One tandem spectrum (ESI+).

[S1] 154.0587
strong (>30%): 136.048 [C4H7N3NaO+]
medium (5-30%): 72.082
weak (<5%): 101.906
The ion is C4H9N3NaO2+. (p = 0.92). Eluted at 0.2 min.
Ranked candidates for C4H9N3O2 [M+Na]+: Creatine, CN(CC(=O)O)C(=N)N (0.36) | none of these (0.64)

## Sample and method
Species: Homo sapiens
Acquired on: Thermo Scientific Q Exactive Orbitrap
This injection: treatment: intracerebroventricular transplantation of allogeneic neural stem cells; method: lipidomics positive mode; material: cerebrospinal fluid; clinical group: secondary progressive multiple sclerosis; time: 1 month after transplantation; time group: FU1
Project: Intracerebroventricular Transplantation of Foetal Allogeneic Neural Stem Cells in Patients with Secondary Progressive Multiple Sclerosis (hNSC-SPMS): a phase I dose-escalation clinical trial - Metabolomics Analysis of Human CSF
